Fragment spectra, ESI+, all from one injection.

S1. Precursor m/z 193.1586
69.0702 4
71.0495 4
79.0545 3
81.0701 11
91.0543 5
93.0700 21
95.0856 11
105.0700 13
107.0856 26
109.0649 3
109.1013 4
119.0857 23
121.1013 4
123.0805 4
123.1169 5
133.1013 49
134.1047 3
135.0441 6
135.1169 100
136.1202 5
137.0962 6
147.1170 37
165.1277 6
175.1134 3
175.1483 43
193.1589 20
C13H21O+; most likely C13H20O as [M+H]+. No structure assigned. (p = 0.79). RT 176 s.
Ranked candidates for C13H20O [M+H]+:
- 0.10 Ionone, CC(=O)C=CC1C(C)=CCCC1(C)C
- 0.05 1-(3-methyl-6-prop-1-en-2-ylcyclohex-2-en-1-yl)propan-2-one, C=C(C)C1CCC(C)=CC1CC(C)=O
- 0.04 pseudoionone, CC(=O)C=CC=C(C)CCC=C(C)C
- 0.81 other
Peaks:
- 71.0495: C4H7O+
- 81.0701: C6H9+
- 91.0543: C7H7+
- 93.0700: C7H9+
- 95.0856: C7H11+
- 105.0700: C8H9+
- 107.0856: C8H11+
- 109.1013: C8H13+
- 119.0857: C9H11+
- 137.0962: C9H13O+
- 165.1277: C11H17O+
- 175.1483: C13H19+
- 193.1589: C13H21O+ (precursor)

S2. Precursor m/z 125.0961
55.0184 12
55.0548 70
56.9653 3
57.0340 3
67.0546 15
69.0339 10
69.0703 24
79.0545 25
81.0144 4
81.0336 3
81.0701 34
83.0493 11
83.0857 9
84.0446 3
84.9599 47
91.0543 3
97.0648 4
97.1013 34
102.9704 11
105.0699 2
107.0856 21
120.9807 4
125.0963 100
Ion formula C8H13O+; adduct and structure open. Possibly formed in the source. (p = 1.00). RT 176 s.
Peaks:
- 55.0184: C3H3O+
- 55.0548: C4H7+
- 67.0546: C5H7+
- 69.0339: C4H5O+
- 69.0703: C5H9+
- 79.0545: C6H7+
- 81.0701: C6H9+
- 83.0493: C5H7O+
- 83.0857: C6H11+
- 91.0543: C7H7+
- 97.0648: C6H9O+
- 97.1013: C7H13+
- 107.0856: C8H11+
- 125.0963: C8H13O+ (precursor)

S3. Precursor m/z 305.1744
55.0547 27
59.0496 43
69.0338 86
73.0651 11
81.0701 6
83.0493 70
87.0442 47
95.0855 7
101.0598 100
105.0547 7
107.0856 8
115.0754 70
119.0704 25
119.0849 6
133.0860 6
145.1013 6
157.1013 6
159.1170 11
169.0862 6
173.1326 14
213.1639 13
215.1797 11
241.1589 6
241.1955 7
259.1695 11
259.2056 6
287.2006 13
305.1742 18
Best ion formula, uncertain: C18H25O4+. This ion alone may not settle the call. (p = 0.80). RT 176 s.
Peaks:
- 55.0547: C4H7+
- 59.0496: C3H7O+
- 69.0338: C4H5O+
- 73.0651: C4H9O+
- 81.0701: C6H9+
- 83.0493: C5H7O+
- 87.0442: C4H7O2+
- 95.0855: C7H11+
- 101.0598: C5H9O2+
- 105.0547: C4H9O3+
- 107.0856: C8H11+
- 115.0754: C6H11O2+
- 119.0704: C5H11O3+
- 119.0849: C9H11+
- 157.1013: C12H13+
- 169.0862: C9H13O3+
- 213.1639: C16H21+
- 215.1797: C16H23+
- 241.1589: C17H21O+
- 259.1695: C17H23O2+
- 305.1742: C18H25O4+ (precursor)

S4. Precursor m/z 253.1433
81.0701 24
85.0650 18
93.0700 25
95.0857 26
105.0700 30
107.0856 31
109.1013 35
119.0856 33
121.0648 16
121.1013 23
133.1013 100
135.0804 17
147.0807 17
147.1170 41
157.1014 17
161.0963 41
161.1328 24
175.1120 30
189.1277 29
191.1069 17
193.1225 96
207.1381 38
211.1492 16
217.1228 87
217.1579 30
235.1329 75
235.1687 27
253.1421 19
Ion formula C14H21O4+; adduct and structure open. (p = 1.00). RT 177 s.
Peaks:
- 81.0701: C6H9+
- 85.0650: C5H9O+
- 93.0700: C7H9+
- 95.0857: C7H11+
- 105.0700: C8H9+
- 107.0856: C8H11+
- 109.1013: C8H13+
- 119.0856: C9H11+
- 121.0648: C8H9O+
- 135.0804: C9H11O+
- 147.0807: C10H11O+
- 157.1014: C12H13+
- 161.0963: C11H13O+
- 161.1328: C12H17+
- 175.1120: C12H15O+
- 189.1277: C13H17O+
- 191.1069: C12H15O2+
- 193.1225: C12H17O2+
- 207.1381: C13H19O2+
- 217.1228: C14H17O2+
- 235.1329: C14H19O3+
- 253.1421: C14H21O4+ (precursor)

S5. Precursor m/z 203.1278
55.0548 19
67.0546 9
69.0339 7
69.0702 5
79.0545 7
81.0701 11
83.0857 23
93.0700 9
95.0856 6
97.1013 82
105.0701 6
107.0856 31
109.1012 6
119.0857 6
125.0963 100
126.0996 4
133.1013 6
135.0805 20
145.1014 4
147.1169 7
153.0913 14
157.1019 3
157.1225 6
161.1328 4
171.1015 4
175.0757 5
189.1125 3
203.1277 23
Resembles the [M+H]+ spectrum of Azelaic acid (O=C(O)CCCCCCCC(=O)O, m/z 189.1121); the precursor differs by +CH2. (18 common, 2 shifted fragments) Formula C10H18O4, [M+H]+. Probably one more CH2 (methylated form or homolog); the site is not known. Treat the relationship as a lead only. RT 177 s.
Peaks:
- 55.0548: C4H7+
- 67.0546: C5H7+
- 69.0339: C4H5O+
- 69.0702: C5H9+
- 79.0545: C6H7+
- 81.0701: C6H9+
- 83.0857: C6H11+
- 93.0700: C7H9+
- 95.0856: C7H11+
- 97.1013: C7H13+
- 105.0701: C8H9+
- 107.0856: C8H11+
- 109.1012: C8H13+
- 125.0963: C8H13O+
- 135.0805: C9H11O+
- 153.0913: C9H13O2+
- 157.1225: C9H17O2+
- 171.1015: C9H15O3+
- 189.1125: C9H17O4+
- 203.1277: C10H19O4+ (precursor)

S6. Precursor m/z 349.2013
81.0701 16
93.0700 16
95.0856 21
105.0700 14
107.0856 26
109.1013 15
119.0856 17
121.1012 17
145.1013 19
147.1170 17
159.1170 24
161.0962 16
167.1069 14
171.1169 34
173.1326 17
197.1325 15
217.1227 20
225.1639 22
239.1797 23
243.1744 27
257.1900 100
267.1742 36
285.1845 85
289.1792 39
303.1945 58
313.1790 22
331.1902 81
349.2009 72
C20H29O5+; most likely C20H28O5 as [M+H]+. No structure assigned. (p = 0.94). RT 177 s.
Peaks:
- 81.0701: C6H9+
- 93.0700: C7H9+
- 95.0856: C7H11+
- 105.0700: C8H9+
- 107.0856: C8H11+
- 109.1013: C8H13+
- 119.0856: C9H11+
- 161.0962: C11H13O+
- 167.1069: C10H15O2+
- 171.1169: C13H15+
- 197.1325: C15H17+
- 217.1227: C14H17O2+
- 225.1639: C17H21+
- 239.1797: C18H23+
- 243.1744: C17H23O+
- 257.1900: C18H25O+
- 267.1742: C19H23O+
- 285.1845: C19H25O2+
- 289.1792: C18H25O3+
- 303.1945: C19H27O3+
- 313.1790: C20H25O3+
- 331.1902: C20H27O4+
- 349.2009: C20H29O5+ (precursor)

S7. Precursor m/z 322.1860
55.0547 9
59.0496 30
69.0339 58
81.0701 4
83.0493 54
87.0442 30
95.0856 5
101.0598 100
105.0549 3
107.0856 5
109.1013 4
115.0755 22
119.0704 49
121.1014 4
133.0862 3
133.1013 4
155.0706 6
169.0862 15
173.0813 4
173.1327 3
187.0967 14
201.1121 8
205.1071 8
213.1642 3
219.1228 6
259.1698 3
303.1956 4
C14H28NO7+; most likely C14H24O7 as [M+NH4]+. No structure assigned. Class: Carboxylic acids and derivatives. (p = 0.98). RT 178 s.
Ranked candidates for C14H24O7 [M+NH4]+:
- 0.14 COC(=O)CC(C)OC(=O)CC(C)OC(=O)CC(C)OC
- 0.03 CCC(CC(=O)OC(C)CC(=O)OC)OC(=O)CC(C)O (in silico)
- 0.83 other
Peaks:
- 55.0547: C4H7+
- 59.0496: C3H7O+
- 69.0339: C4H5O+
- 81.0701: C6H9+
- 83.0493: C5H7O+
- 87.0442: C4H7O2+
- 95.0856: C7H11+
- 101.0598: C5H9O2+
- 107.0856: C8H11+
- 115.0755: C6H11O2+
- 119.0704: C5H11O3+
- 155.0706: C8H11O3+
- 169.0862: C9H13O3+
- 173.0813: C8H13O4+
- 187.0967: C9H15O4+
- 201.1121: C10H17O4+
- 205.1071: C9H17O5+
- 219.1228: C10H19O5+

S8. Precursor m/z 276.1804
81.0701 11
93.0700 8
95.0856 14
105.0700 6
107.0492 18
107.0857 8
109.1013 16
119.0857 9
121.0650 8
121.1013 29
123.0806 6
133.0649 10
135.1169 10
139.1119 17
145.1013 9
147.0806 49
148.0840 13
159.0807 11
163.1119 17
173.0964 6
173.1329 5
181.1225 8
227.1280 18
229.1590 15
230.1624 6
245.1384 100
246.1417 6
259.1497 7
C13H26NO5+; most likely C13H22O5 as [M+NH4]+. No structure assigned. (p = 0.92). RT 179 s.
Peaks:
- 81.0701: C6H9+
- 93.0700: C7H9+
- 95.0856: C7H11+
- 105.0700: C8H9+
- 107.0492: C7H7O+
- 107.0857: C8H11+
- 109.1013: C8H13+
- 119.0857: C9H11+
- 121.0650: C8H9O+
- 123.0806: C8H11O+
- 133.0649: C9H9O+
- 139.1119: C9H15O+
- 147.0806: C10H11O+
- 159.0807: C11H11O+
- 163.1119: C11H15O+
- 173.0964: C12H13O+
- 181.1225: C11H17O2+
- 227.1280: C12H19O4+
- 245.1384: C12H21O5+

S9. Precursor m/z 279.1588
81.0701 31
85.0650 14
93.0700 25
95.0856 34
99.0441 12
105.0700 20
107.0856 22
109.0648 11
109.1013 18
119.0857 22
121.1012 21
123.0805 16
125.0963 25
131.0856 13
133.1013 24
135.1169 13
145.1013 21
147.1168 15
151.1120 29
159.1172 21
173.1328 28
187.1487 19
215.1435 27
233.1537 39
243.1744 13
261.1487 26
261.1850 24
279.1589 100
Ion formula C16H23O4+; adduct and structure open. (p = 0.99). RT 179 s.
Peaks:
- 81.0701: C6H9+
- 85.0650: C5H9O+
- 93.0700: C7H9+
- 95.0856: C7H11+
- 99.0441: C5H7O2+
- 105.0700: C8H9+
- 107.0856: C8H11+
- 109.0648: C7H9O+
- 109.1013: C8H13+
- 119.0857: C9H11+
- 123.0805: C8H11O+
- 125.0963: C8H13O+
- 151.1120: C10H15O+
- 187.1487: C14H19+
- 215.1435: C15H19O+
- 233.1537: C15H21O2+
- 261.1487: C16H21O3+
- 279.1589: C16H23O4+ (precursor)

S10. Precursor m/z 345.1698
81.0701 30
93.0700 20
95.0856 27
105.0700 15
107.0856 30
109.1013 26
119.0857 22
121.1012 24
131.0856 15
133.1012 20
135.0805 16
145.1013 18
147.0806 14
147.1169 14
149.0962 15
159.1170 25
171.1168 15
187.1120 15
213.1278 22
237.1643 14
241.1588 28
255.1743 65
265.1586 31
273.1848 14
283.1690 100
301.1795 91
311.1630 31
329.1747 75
Ion formula C20H25O5+; adduct and structure open. (p = 1.00). RT 179 s.
Peaks:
- 81.0701: C6H9+
- 93.0700: C7H9+
- 95.0856: C7H11+
- 105.0700: C8H9+
- 107.0856: C8H11+
- 109.1013: C8H13+
- 119.0857: C9H11+
- 135.0805: C9H11O+
- 147.0806: C10H11O+
- 171.1168: C13H15+
- 187.1120: C13H15O+
- 213.1278: C15H17O+
- 237.1643: C18H21+
- 241.1588: C17H21O+
- 255.1743: C18H23O+
- 265.1586: C19H21O+
- 273.1848: C18H25O2+
- 283.1690: C19H23O2+
- 301.1795: C19H25O3+

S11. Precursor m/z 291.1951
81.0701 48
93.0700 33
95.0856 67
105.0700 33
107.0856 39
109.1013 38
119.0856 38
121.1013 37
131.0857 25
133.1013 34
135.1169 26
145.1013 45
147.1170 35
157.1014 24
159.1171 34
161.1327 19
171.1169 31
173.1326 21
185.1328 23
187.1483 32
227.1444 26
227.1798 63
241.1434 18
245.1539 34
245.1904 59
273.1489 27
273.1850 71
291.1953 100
Ion formula C18H27O3+; adduct and structure open. (p = 1.00). RT 180 s.
Peaks:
- 81.0701: C6H9+
- 93.0700: C7H9+
- 95.0856: C7H11+
- 105.0700: C8H9+
- 107.0856: C8H11+
- 109.1013: C8H13+
- 119.0856: C9H11+
- 157.1014: C12H13+
- 161.1327: C12H17+
- 171.1169: C13H15+
- 185.1328: C14H17+
- 187.1483: C14H19+
- 227.1798: C17H23+
- 245.1539: C16H21O2+
- 245.1904: C17H25O+
- 273.1850: C18H25O2+
- 291.1953: C18H27O3+ (precursor)

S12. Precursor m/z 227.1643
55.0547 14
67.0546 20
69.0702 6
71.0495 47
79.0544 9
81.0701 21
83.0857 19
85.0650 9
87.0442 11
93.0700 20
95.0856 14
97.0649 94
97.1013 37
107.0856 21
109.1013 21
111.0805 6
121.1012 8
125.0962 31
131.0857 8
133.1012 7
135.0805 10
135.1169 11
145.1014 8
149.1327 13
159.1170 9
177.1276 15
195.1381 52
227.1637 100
Ion formula C13H23O3+; adduct and structure open. (p = 1.00). RT 180 s.
Peaks:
- 55.0547: C4H7+
- 67.0546: C5H7+
- 69.0702: C5H9+
- 71.0495: C4H7O+
- 79.0544: C6H7+
- 81.0701: C6H9+
- 83.0857: C6H11+
- 85.0650: C5H9O+
- 87.0442: C4H7O2+
- 93.0700: C7H9+
- 95.0856: C7H11+
- 97.0649: C6H9O+
- 97.1013: C7H13+
- 107.0856: C8H11+
- 109.1013: C8H13+
- 111.0805: C7H11O+
- 125.0962: C8H13O+
- 149.1327: C11H17+
- 177.1276: C12H17O+
- 195.1381: C12H19O2+
- 227.1637: C13H23O3+ (precursor)

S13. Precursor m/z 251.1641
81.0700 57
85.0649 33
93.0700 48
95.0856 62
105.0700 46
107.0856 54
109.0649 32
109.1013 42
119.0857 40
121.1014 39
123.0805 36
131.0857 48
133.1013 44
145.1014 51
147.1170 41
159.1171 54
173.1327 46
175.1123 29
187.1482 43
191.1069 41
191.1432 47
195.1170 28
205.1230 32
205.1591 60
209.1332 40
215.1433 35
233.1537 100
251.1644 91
C15H23O3+; most likely C15H22O3 as [M+H]+. No structure assigned. (p = 0.75). RT 180 s.
Peaks:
- 81.0700: C6H9+
- 85.0649: C5H9O+
- 93.0700: C7H9+
- 95.0856: C7H11+
- 105.0700: C8H9+
- 107.0856: C8H11+
- 109.0649: C7H9O+
- 109.1013: C8H13+
- 119.0857: C9H11+
- 123.0805: C8H11O+
- 175.1123: C12H15O+
- 187.1482: C14H19+
- 191.1069: C12H15O2+
- 191.1432: C13H19O+
- 205.1230: C13H17O2+
- 205.1591: C14H21O+
- 215.1433: C15H19O+
- 233.1537: C15H21O2+
- 251.1644: C15H23O3+ (precursor)

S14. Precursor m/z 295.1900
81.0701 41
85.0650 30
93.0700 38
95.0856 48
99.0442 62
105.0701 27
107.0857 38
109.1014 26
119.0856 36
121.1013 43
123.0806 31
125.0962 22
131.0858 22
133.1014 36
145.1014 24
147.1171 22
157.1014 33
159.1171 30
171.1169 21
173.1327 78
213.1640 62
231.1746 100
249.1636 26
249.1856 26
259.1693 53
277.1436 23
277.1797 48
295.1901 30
C17H27O4+; most likely C17H26O4 as [M+H]+. No structure assigned. (p = 0.92). RT 181 s.
Peaks:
- 81.0701: C6H9+
- 85.0650: C5H9O+
- 93.0700: C7H9+
- 95.0856: C7H11+
- 99.0442: C5H7O2+
- 105.0701: C8H9+
- 107.0857: C8H11+
- 109.1014: C8H13+
- 119.0856: C9H11+
- 123.0806: C8H11O+
- 125.0962: C8H13O+
- 157.1014: C12H13+
- 213.1640: C16H21+
- 231.1746: C16H23O+
- 249.1856: C16H25O2+
- 259.1693: C17H23O2+
- 277.1797: C17H25O3+
- 295.1901: C17H27O4+ (precursor)

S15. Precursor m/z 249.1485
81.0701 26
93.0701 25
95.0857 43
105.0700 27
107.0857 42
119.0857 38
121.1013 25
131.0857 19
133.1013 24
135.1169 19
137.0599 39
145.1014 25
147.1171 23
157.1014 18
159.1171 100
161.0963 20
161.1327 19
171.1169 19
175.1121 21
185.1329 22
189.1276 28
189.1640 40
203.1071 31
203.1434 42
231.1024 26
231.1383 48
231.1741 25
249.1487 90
Ion formula C15H21O3+; adduct and structure open. (p = 1.00). RT 181 s.
Peaks:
- 81.0701: C6H9+
- 93.0701: C7H9+
- 95.0857: C7H11+
- 105.0700: C8H9+
- 107.0857: C8H11+
- 119.0857: C9H11+
- 137.0599: C8H9O2+
- 157.1014: C12H13+
- 161.0963: C11H13O+
- 161.1327: C12H17+
- 171.1169: C13H15+
- 175.1121: C12H15O+
- 185.1329: C14H17+
- 189.1276: C13H17O+
- 203.1071: C13H15O2+
- 203.1434: C14H19O+
- 231.1383: C15H19O2+
- 249.1487: C15H21O3+ (precursor)

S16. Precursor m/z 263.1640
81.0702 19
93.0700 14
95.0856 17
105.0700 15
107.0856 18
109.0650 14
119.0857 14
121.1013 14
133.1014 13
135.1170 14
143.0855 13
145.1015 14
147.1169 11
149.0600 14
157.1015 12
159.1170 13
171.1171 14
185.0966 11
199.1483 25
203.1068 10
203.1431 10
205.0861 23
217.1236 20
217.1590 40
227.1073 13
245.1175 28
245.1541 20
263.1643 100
Ion formula C16H23O3+; adduct and structure open. (p = 1.00). RT 182 s.
Ranked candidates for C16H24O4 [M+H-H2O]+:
- 0.48 CC1CCCC=CC2CC(O)CC2C(O)C=CC(=O)O1
- 0.52 other
Peaks:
- 81.0702: C6H9+
- 93.0700: C7H9+
- 95.0856: C7H11+
- 105.0700: C8H9+
- 107.0856: C8H11+
- 109.0650: C7H9O+
- 119.0857: C9H11+
- 143.0855: C11H11+
- 149.0600: C9H9O2+
- 157.1015: C12H13+
- 171.1171: C13H15+
- 185.0966: C13H13O+
- 199.1483: C15H19+
- 203.1068: C13H15O2+
- 203.1431: C14H19O+
- 205.0861: C12H13O3+
- 217.1590: C15H21O+
- 245.1541: C16H21O2+
- 263.1643: C16H23O3+ (precursor)

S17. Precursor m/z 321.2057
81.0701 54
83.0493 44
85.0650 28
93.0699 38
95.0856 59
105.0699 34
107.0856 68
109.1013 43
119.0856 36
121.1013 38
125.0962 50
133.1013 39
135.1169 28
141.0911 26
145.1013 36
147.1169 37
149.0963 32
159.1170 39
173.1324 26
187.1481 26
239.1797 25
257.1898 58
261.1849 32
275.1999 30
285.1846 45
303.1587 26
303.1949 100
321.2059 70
Ion formula C19H29O4+; adduct and structure open. (p = 1.00). RT 182 s.
Peaks:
- 81.0701: C6H9+
- 83.0493: C5H7O+
- 85.0650: C5H9O+
- 93.0699: C7H9+
- 95.0856: C7H11+
- 105.0699: C8H9+
- 107.0856: C8H11+
- 109.1013: C8H13+
- 119.0856: C9H11+
- 125.0962: C8H13O+
- 141.0911: C8H13O2+
- 187.1481: C14H19+
- 239.1797: C18H23+
- 257.1898: C18H25O+
- 261.1849: C17H25O2+
- 275.1999: C18H27O2+
- 285.1846: C19H25O2+
- 303.1949: C19H27O3+
- 321.2059: C19H29O4+ (precursor)

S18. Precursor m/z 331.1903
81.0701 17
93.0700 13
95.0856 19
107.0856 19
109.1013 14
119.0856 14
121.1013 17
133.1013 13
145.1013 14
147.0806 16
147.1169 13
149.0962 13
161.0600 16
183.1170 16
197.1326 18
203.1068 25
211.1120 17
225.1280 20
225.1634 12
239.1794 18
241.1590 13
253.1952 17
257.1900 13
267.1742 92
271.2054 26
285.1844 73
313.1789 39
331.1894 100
Ion formula C20H27O4+; adduct and structure open. (p = 1.00). RT 183 s.
Peaks:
- 81.0701: C6H9+
- 93.0700: C7H9+
- 95.0856: C7H11+
- 107.0856: C8H11+
- 109.1013: C8H13+
- 119.0856: C9H11+
- 147.0806: C10H11O+
- 161.0600: C10H9O2+
- 183.1170: C14H15+
- 197.1326: C15H17+
- 203.1068: C13H15O2+
- 211.1120: C15H15O+
- 225.1280: C16H17O+
- 225.1634: C17H21+
- 239.1794: C18H23+
- 241.1590: C17H21O+
- 253.1952: C19H25+
- 257.1900: C18H25O+
- 267.1742: C19H23O+
- 285.1844: C19H25O2+
- 313.1789: C20H25O3+
- 331.1894: C20H27O4+ (precursor)

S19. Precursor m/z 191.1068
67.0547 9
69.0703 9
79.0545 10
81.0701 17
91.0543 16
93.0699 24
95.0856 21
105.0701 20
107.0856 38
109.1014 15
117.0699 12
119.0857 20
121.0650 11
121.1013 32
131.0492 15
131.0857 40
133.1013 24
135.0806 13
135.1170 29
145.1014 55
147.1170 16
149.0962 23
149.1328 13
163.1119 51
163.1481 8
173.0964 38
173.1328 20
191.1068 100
Ion formula C12H15O2+; adduct and structure open. (p = 1.00) Possibly an in-source product of S13. RT 184 s.
Peaks:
- 67.0547: C5H7+
- 69.0703: C5H9+
- 79.0545: C6H7+
- 81.0701: C6H9+
- 91.0543: C7H7+
- 93.0699: C7H9+
- 95.0856: C7H11+
- 105.0701: C8H9+
- 107.0856: C8H11+
- 109.1014: C8H13+
- 117.0699: C9H9+
- 119.0857: C9H11+
- 121.0650: C8H9O+
- 131.0492: C9H7O+
- 135.0806: C9H11O+
- 163.1119: C11H15O+
- 173.0964: C12H13O+
- 191.1068: C12H15O2+ (precursor)

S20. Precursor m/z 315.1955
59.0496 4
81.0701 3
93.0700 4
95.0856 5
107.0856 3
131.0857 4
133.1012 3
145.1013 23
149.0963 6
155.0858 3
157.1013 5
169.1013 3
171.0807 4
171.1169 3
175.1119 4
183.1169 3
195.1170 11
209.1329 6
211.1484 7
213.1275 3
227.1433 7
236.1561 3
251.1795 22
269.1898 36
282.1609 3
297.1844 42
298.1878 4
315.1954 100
Ion formula C20H27O3+; adduct and structure open. Class: Prenol lipids. (p = 1.00). RT 184 s.
Peaks:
- 59.0496: C3H7O+
- 81.0701: C6H9+
- 93.0700: C7H9+
- 95.0856: C7H11+
- 107.0856: C8H11+
- 155.0858: C12H11+
- 157.1013: C12H13+
- 169.1013: C13H13+
- 171.0807: C12H11O+
- 171.1169: C13H15+
- 175.1119: C12H15O+
- 183.1169: C14H15+
- 195.1170: C15H15+
- 209.1329: C16H17+
- 211.1484: C16H19+
- 213.1275: C15H17O+
- 227.1433: C16H19O+
- 251.1795: C19H23+
- 269.1898: C19H25O+
- 297.1844: C20H25O2+
- 315.1954: C20H27O3+ (precursor)

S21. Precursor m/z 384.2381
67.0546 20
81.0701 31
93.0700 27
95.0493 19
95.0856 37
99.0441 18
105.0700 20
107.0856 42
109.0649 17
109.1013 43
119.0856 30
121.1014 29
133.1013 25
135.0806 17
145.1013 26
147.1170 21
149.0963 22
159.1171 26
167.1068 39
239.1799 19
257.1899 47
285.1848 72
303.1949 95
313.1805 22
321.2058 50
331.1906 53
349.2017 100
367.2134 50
C20H34NO6+; most likely C20H30O6 as [M+NH4]+. No structure assigned. (p = 0.97). RT 185 s.
Peaks:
- 67.0546: C5H7+
- 81.0701: C6H9+
- 93.0700: C7H9+
- 95.0493: C6H7O+
- 95.0856: C7H11+
- 99.0441: C5H7O2+
- 105.0700: C8H9+
- 107.0856: C8H11+
- 109.0649: C7H9O+
- 109.1013: C8H13+
- 119.0856: C9H11+
- 135.0806: C9H11O+
- 167.1068: C10H15O2+
- 239.1799: C18H23+
- 257.1899: C18H25O+
- 285.1848: C19H25O2+
- 303.1949: C19H27O3+
- 313.1805: C20H25O3+
- 321.2058: C19H29O4+
- 331.1906: C20H27O4+
- 349.2017: C20H29O5+
- 367.2134: C20H31O6+

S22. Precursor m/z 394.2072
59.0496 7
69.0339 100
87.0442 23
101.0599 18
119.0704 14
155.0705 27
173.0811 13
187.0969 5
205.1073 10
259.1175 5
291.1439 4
C17H32NO9+; most likely C17H28O9 as [M+NH4]+. No structure assigned. Class: Carboxylic acids and derivatives. (p = 0.97). RT 185 s.
Ranked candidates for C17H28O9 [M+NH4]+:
- 0.18 COC(=O)CC(C)OC(=O)CC(C)OC(=O)CC(C)OC(=O)CC(C)O (in silico)
- 0.82 other
Peaks:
- 59.0496: C3H7O+
- 69.0339: C4H5O+
- 87.0442: C4H7O2+
- 101.0599: C5H9O2+
- 119.0704: C5H11O3+
- 155.0705: C8H11O3+
- 173.0811: C8H13O4+
- 187.0969: C9H15O4+
- 205.1073: C9H17O5+
- 259.1175: C12H19O6+

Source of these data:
Source given for the study: environmental samples
Instrument: Q Exactive
Preparation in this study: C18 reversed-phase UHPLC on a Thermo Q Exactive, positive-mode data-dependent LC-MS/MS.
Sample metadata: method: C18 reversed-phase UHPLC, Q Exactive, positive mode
Title: EMP 500 Metabolomics
